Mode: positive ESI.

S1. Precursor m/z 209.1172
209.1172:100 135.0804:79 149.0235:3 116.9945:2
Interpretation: The ion is C12H17O3+. (p = 0.99). RT = 22.1 min Collision energy 23.
Assigned peaks: m/z 135.0804 C9H11O+ | m/z 209.1172 C12H17O3+ (precursor)

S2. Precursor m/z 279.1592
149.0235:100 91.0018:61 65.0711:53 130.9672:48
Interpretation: The ion is C16H23O4+. (p = 0.92). RT = 22.3 min Collision energy 23.
Possible structures for C16H22O4 [M+H]+ (probability): 0.30 Diisobutyl phthalate, CC(C)COC(=O)c1ccccc1C(=O)OCC(C)C | 0.03 Octyl hydrogen phthalate, CCCCCCCCOC(=O)c1ccccc1C(=O)O | 0.67 something else
Assigned peaks: m/z 91.0018 C2H3O4+ | m/z 149.0235 C8H5O3+

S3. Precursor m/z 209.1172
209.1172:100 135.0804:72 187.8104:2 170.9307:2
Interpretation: The ion is C12H17O3+. (p = 0.98). RT = 22.3 min Collision energy 23.
Assigned peaks: m/z 135.0804 C9H11O+ | m/z 209.1172 C12H17O3+ (precursor)

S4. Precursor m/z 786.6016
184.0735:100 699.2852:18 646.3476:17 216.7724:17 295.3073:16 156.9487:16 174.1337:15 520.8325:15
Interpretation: phosphatidylcholine; PC 36:2; C44H84NO8P; [M+H]+. RT = 22.4 min Collision energy 23.
Assigned peaks: m/z 184.0735 C5H15NO4P+

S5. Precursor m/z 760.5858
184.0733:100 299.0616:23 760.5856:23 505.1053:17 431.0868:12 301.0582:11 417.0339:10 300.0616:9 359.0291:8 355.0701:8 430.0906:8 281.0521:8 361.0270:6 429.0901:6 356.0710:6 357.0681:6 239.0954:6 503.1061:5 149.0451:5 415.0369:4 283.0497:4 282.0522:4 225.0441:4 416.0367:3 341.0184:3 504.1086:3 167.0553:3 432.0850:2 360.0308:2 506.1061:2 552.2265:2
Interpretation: Likely formula C42H82NO8P ([M+H]+, ion C42H83NO8P+). (p = 0.93). RT = 22.5 min Collision energy 23.
Assigned peaks: m/z 149.0451 C5H9O5+ | m/z 184.0733 C5H15NO4P+ | m/z 760.5856 C42H83NO8P+ (precursor)

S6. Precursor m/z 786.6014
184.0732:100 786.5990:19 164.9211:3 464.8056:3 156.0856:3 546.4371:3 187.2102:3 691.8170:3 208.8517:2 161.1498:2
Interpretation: Level 3: PC 36:2 | C44H84NO8P | [M+H]+. RT = 22.6 min Collision energy 23.
Assigned peaks: m/z 184.0732 C5H15NO4P+ | m/z 786.5990 C44H85NO8P+ (precursor)

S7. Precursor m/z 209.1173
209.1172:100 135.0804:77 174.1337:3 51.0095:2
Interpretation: The ion is C12H17O3+. (p = 0.98). RT = 22.7 min Collision energy 23.
Assigned peaks: m/z 135.0804 C9H11O+ | m/z 209.1172 C12H17O3+ (precursor)

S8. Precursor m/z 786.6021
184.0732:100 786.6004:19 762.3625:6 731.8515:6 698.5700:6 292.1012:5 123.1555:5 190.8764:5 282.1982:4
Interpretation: PC 36:2, C44H84NO8P, [M+H]+; phosphatidylcholine by its class-specific fragments. Sum composition; the individual chains are not resolved. RT = 22.8 min Collision energy 23.
Assigned peaks: m/z 184.0732 C5H15NO4P+ | m/z 786.6004 C44H85NO8P+ (precursor)

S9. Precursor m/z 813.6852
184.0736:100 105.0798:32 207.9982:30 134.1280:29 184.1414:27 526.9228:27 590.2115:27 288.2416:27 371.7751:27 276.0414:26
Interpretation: Lipid: SM 42:2;O2 (C47H93N2O6P, [M+H]+). RT = 22.8 min Collision energy 23.
Assigned peaks: m/z 184.0736 C5H15NO4P+

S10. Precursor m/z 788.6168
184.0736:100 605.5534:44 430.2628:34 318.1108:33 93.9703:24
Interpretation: Fragments are those of a phosphatidylcholine. Mass fits PC 36:1, C44H86NO8P, as [M+H]+. RT = 22.8 min Collision energy 23.
Assigned peaks: m/z 184.0736 C5H15NO4P+ | m/z 318.1108 C13H21NO6P+ | m/z 430.2628 C26H39O3P+• | m/z 605.5534 C42H71NO+•

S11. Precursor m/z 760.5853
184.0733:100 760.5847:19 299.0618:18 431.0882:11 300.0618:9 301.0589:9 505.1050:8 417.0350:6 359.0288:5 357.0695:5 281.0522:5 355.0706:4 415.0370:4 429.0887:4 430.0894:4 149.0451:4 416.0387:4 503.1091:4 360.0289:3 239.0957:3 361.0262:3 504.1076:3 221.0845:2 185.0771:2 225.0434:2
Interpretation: Likely formula C42H82NO8P ([M+H]+, ion C42H83NO8P+). Likely class: Glycerophospholipids. (p = 0.94). RT = 22.8 min Collision energy 23.
Assigned peaks: m/z 184.0733 C5H15NO4P+ | m/z 760.5847 C42H83NO8P+ (precursor)

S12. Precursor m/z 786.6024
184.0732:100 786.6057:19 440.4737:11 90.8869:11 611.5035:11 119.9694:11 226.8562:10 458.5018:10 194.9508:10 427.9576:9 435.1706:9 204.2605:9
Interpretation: PC 36:2, C44H84NO8P, [M+H]+; phosphatidylcholine by its class-specific fragments. RT = 23.0 min Collision energy 23.
Assigned peaks: m/z 184.0732 C5H15NO4P+ | m/z 786.6057 C44H85NO8P+ (precursor)

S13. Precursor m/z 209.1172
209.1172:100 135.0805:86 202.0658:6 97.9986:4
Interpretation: The ion is C12H17O3+. (p = 0.98). RT = 23.0 min Collision energy 23.
Assigned peaks: m/z 135.0805 C9H11O+ | m/z 209.1172 C12H17O3+ (precursor)

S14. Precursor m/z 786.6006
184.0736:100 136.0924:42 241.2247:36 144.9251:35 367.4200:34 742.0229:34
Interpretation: phosphatidylcholine; PC 36:2; C44H84NO8P; [M+H]+. RT = 23.2 min Collision energy 23.
Assigned peaks: m/z 184.0736 C5H15NO4P+

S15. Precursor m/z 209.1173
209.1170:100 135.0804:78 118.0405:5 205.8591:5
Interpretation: The ion is C12H17O3+. (p = 0.99). RT = 23.9 min Collision energy 23.
Assigned peaks: m/z 135.0804 C9H11O+ | m/z 209.1170 C12H17O3+ (precursor)

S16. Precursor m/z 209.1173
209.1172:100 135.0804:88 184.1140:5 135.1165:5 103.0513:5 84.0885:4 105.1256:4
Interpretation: The ion is C12H17O3+. (p = 0.98). RT = 25.4 min Collision energy 23.
Possible structures for C12H16O3 [M+H]+ (probability): 0.12 1-(4-methoxyphenyl)ethyl propanoate, CCC(=O)OC(C)c1ccc(OC)cc1 | 0.04 ethyl 2-(4-methoxyphenyl)propanoate, CCOC(=O)C(C)c1ccc(OC)cc1 | 0.84 something else
Assigned peaks: m/z 135.0804 C9H11O+ | m/z 135.1165 C10H15+ | m/z 209.1172 C12H17O3+ (precursor)

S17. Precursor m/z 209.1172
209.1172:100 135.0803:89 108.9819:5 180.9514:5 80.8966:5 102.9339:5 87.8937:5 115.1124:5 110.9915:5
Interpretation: The ion is C12H17O3+. (p = 0.97). RT = 25.7 min Collision energy 23.
Assigned peaks: m/z 135.0803 C9H11O+ | m/z 209.1172 C12H17O3+ (precursor)

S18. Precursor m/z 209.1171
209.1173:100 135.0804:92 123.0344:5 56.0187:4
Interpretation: The ion is C12H17O3+. (p = 0.98). RT = 25.9 min Collision energy 23.
Assigned peaks: m/z 135.0804 C9H11O+ | m/z 209.1173 C12H17O3+ (precursor)

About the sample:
Organism: Homo sapiens
Instrument: Thermo Orbitrap Exploris 240
Material: cultured fibroblast cells
Treatment: mock infection
Time: 48 hours post infection
Strain: HFF-hTERT fibroblasts
Sample metadata: infection status: Uninfected
Study: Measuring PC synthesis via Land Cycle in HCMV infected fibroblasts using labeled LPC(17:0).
